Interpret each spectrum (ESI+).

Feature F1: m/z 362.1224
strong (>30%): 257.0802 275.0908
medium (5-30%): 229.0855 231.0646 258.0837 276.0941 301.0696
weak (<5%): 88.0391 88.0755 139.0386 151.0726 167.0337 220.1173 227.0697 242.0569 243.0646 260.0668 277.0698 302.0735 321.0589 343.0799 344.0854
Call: Peaks explained: 301.0696 C16H13O6+, 275.0908 C15H15O5+, 257.0802 C15H13O4+, 229.0855 C14H13O3+. The ion is C18H20NO7+. RT = 226 s

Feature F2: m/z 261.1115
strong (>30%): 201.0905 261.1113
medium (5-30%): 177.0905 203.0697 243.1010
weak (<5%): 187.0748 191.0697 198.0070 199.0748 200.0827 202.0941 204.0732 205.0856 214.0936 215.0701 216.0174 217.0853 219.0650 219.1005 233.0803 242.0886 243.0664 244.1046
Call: Assigned ions: 243.1010 C15H15O3+, 205.0856 C12H13O3+, 203.0697 C12H11O3+, 201.0905 C13H13O2+, 199.0748 C13H11O2+, 177.0905 C11H13O2+. The ion is C15H17O4+. RT = 241 s

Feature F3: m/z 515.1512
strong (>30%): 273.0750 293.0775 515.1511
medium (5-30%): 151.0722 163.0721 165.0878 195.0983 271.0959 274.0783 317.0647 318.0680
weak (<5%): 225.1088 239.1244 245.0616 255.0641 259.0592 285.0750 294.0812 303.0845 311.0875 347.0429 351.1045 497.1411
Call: C24H28NaO11+; most likely C24H28O11 as [M+Na]+. No structure assigned. RT = 218 s

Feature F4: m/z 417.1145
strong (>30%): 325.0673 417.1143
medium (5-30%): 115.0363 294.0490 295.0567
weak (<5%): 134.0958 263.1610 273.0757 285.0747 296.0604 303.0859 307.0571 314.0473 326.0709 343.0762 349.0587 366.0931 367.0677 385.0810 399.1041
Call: Peaks explained: 399.1041 C19H20NaO8+, 325.0673 C16H14NaO6+, 303.0859 C16H15O6+, 295.0567 C15H12NaO5+, 285.0747 C16H13O5+, 115.0363 C3H8NaO3+. C19H22NaO9+; most likely C19H22O9 as [M+Na]+. No structure assigned. RT = 234 s.
Possible structures for C19H22O9 [M+Na]+ (probability): COc1cc(O)c(Oc2cc(C)cc(O)c2C(=O)OCC(O)CO)c(CO)c1 (in silico) (0.10); none of these (0.90)

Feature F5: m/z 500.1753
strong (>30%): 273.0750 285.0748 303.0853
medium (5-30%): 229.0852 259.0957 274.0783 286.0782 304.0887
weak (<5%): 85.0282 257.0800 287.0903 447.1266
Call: C22H30NO12+; most likely C22H26O12 as [M+NH4]+. No structure assigned. RT = 217 s

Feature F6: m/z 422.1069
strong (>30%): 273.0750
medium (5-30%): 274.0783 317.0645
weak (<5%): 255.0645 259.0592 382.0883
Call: The ion is C19H20NO10+. RT = 243 s

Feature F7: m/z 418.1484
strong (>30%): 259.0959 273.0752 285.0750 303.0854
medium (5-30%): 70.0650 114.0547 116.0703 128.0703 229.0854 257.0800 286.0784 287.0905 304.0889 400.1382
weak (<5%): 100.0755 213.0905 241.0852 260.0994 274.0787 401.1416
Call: C21H24NO8+; most likely C21H23NO8 as [M+H]+. No structure assigned. RT = 228 s

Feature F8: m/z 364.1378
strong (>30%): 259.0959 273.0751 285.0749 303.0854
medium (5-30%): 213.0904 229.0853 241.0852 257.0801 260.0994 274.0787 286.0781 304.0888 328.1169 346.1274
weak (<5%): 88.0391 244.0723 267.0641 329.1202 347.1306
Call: Peaks explained: 303.0854 C16H15O6+, 285.0749 C16H13O5+, 273.0751 C15H13O5+, 259.0959 C15H15O4+. C18H22NO7+; most likely C18H21NO7 as [M+H]+. No structure assigned. RT = 245 s

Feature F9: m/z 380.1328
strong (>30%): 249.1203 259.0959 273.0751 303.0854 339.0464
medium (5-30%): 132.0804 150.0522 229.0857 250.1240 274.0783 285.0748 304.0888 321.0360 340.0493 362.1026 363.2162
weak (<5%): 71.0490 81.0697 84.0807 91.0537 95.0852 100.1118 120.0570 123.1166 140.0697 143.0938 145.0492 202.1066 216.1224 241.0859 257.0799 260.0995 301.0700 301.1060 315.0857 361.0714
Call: Assigned ions: 303.0854 C16H15O6+, 285.0748 C16H13O5+, 273.0751 C15H13O5+, 259.0959 C15H15O4+. C18H22NO8+; most likely C18H18O8 as [M+NH4]+. No structure assigned. RT = 243 s

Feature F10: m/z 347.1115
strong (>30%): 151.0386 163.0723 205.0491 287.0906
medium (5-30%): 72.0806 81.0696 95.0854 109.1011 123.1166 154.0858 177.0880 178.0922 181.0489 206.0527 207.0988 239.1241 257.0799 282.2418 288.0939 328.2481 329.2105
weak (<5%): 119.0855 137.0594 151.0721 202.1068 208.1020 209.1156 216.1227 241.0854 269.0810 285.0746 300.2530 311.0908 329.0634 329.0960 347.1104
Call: Fragments: 287.0906 C16H15O5+, 205.0491 C11H9O4+. The ion is C18H19O7+. RT = 229 s.
Possible structures for C18H18O7 [M+H]+ (probability): CC(=O)C1(O)C(=O)C2=C(O)CC(C)(O)C=C2OC1c1ccc(O)cc1 (0.14); none of these (0.86)

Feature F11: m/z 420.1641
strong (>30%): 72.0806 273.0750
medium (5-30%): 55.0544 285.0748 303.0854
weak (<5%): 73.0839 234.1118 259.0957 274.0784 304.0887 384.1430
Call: Fragment formulas: 303.0854 C16H15O6+, 285.0748 C16H13O5+, 273.0750 C15H13O5+, 72.0806 C4H10N+. The ion is C21H26NO8+. RT = 232 s

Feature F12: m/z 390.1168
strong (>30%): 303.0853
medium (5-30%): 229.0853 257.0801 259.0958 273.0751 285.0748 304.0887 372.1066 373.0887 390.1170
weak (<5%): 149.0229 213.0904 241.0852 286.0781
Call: Ion formula probably C19H20NO8+. RT = 243 s

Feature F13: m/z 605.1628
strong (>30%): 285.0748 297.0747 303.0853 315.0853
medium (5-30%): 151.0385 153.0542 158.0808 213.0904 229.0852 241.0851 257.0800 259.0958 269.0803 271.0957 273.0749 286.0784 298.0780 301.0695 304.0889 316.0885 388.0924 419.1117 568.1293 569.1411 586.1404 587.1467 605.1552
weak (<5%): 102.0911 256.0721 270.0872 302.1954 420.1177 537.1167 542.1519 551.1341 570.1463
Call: The ion is C32H29O12+. RT = 245 s

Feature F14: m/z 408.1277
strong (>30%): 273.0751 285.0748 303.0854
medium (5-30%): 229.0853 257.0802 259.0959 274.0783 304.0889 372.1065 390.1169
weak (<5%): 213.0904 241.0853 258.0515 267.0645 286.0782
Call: C19H22NO9+; most likely C19H21NO9 as [M+H]+. No structure assigned. RT = 243 s.
Possible structures for C19H21NO9 [M+H]+ (probability): COc1cc(O)c(Oc2cc(C)cc(O)c2C(=O)NC(CO)C(=O)O)c(CO)c1 (in silico) (0.20); none of these (0.80)

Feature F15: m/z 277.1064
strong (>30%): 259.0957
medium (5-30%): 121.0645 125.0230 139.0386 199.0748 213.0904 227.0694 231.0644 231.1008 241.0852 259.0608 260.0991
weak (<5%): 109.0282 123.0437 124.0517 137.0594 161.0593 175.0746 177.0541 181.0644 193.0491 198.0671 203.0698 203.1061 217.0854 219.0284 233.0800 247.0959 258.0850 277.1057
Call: Fragment formulas: 259.0957 C15H15O4+, 241.0852 C15H13O3+, 231.0644 C13H11O4+, 213.0904 C14H13O2+, 199.0748 C13H11O2+, 125.0230 C6H5O3+. The ion is C15H17O5+. RT = 224 s

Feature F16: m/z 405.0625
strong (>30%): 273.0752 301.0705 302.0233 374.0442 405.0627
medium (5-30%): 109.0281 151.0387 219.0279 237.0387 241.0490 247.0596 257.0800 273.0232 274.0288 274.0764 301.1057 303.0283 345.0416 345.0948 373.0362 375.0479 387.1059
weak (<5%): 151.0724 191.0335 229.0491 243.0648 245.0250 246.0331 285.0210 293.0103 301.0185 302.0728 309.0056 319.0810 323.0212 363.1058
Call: Main product ions: 301.0705 C16H13O6+, 273.0752 C15H13O5+, 237.0387 C11H9O6+. Best formula C19H16O8S as [M+H]+; not identified further. RT = 239 s

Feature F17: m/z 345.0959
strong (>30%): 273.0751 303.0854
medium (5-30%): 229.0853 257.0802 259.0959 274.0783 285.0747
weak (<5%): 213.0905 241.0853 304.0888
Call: C18H17O7+; most likely C18H16O7 as [M+H]+. No structure assigned. RT = 241 s

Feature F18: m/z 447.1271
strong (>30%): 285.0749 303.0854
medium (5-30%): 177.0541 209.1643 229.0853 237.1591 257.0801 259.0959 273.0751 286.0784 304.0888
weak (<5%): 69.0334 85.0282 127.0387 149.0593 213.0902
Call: Assigned ions: 303.0854 C16H15O6+, 285.0749 C16H13O5+, 257.0801 C15H13O4+, 229.0853 C14H13O3+. The ion is C22H23O10+. RT = 221 s

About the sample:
Organism or sample type: Alternaria
Instrument: Q Exactive
Preparation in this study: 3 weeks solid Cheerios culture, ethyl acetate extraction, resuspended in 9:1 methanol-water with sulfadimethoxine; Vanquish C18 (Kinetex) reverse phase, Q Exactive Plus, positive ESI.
This injection: time: 3 weeks; method: C18 reverse phase, positive ESI, Q Exactive; material: fungal culture extract; extract: ethyl acetate
Study: Chemical and Genetic Fungal Diversity
Keywords: LCMS, ALTERNARIA
Repository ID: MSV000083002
